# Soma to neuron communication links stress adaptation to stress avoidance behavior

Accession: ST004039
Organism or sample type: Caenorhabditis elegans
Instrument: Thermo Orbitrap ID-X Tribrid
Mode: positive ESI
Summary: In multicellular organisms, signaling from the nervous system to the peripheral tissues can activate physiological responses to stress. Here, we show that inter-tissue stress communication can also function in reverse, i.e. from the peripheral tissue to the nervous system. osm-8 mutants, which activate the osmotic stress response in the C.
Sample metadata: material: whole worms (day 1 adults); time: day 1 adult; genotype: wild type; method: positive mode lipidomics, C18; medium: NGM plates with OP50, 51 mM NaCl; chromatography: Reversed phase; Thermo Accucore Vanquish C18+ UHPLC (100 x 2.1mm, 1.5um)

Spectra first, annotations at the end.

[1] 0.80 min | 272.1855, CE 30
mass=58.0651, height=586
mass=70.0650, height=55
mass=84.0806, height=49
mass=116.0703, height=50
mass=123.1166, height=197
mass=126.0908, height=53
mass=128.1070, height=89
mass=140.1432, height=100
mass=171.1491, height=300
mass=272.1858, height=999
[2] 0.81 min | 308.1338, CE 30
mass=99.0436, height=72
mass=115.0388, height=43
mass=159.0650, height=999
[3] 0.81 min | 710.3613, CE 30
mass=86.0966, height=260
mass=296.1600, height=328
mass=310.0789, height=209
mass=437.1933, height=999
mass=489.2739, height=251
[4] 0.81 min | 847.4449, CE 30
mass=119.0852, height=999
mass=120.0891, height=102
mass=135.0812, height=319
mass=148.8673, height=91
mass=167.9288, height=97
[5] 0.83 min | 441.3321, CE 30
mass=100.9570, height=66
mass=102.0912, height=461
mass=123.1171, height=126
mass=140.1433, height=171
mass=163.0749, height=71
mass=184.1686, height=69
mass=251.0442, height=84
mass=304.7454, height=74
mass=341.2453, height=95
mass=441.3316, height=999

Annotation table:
1 (272.1855): Ion C14H26NO4+, likely [M+H]+ of C14H25NO4; structure open.
Peak formulas, by exact mass: 58.0651 C3H8N+; 70.0650 C4H8N+; 84.0806 C5H10N+; 116.0703 C5H10NO2+; 123.1166 C9H15+; 126.0908 C7H12NO+; 128.1070 C7H14NO+; 140.1432 C9H18N+; 272.1858 C14H26NO4+ (precursor)
Candidates for C14H25NO4 [M+H]+, with the chance of each: COC(=O)CCC(=O)OC1CC(C)(C)NC(C)(C)C1 (0.25); CC1(C)CC(OC(=O)CCCC(=O)O)CC(C)(C)N1 (0.23); CC(CC(=O)OC1CC(C)(C)NC(C)(C)C1)C(=O)O (0.04); none of these (0.48)
2 (308.1338): Ion C12H22NO8+, likely [M+NH4]+ of C12H18O8; structure open.
Peak formulas, by exact mass: 99.0436 C5H7O2+; 115.0388 C5H7O3+; 159.0650 C7H11O4+
Candidates for C12H18O8 [M+NH4]+, with the chance of each: 2,3-diacetyloxypropyl 2-acetyloxypropanoate, CC(=O)OCC(COC(=O)C(C)OC(C)=O)OC(C)=O (0.11); 2-(3-acetyloxypropanoyloxy)ethyl 3-acetyloxypropanoate, CC(=O)OCCC(=O)OCCOC(=O)CCOC(C)=O (0.08); CC(=O)OCC(COC(C)=O)OC(=O)C(C)OC(C)=O (in silico) (0.03); 5-(1,3-diacetyloxypropan-2-yloxy)-5-oxopentanoic acid, CC(=O)OCC(COC(C)=O)OC(=O)CCCC(=O)O (0.03); none of these (0.75)
3 (710.3613): No confident match or formula.
4 (847.4449): Unassigned.
5 (441.3321): Ion C24H45N2O5+, likely [M+H]+ of C24H44N2O5; structure open.
Peak formulas, by exact mass: 102.0912 C5H12NO+; 123.1171 C9H15+; 140.1433 C9H18N+; 163.0749 C10H11O2+; 184.1686 C11H22NO+; 441.3316 C24H45N2O5+ (precursor)
Candidates for C24H44N2O5 [M+H]+, with the chance of each: CC1(C)CC(OC(=O)CCC(=O)OC2CC(C)(C)N(CCO)C(C)(C)C2)CC(C)(C)N1 (in silico) (0.12); none of these (0.88)
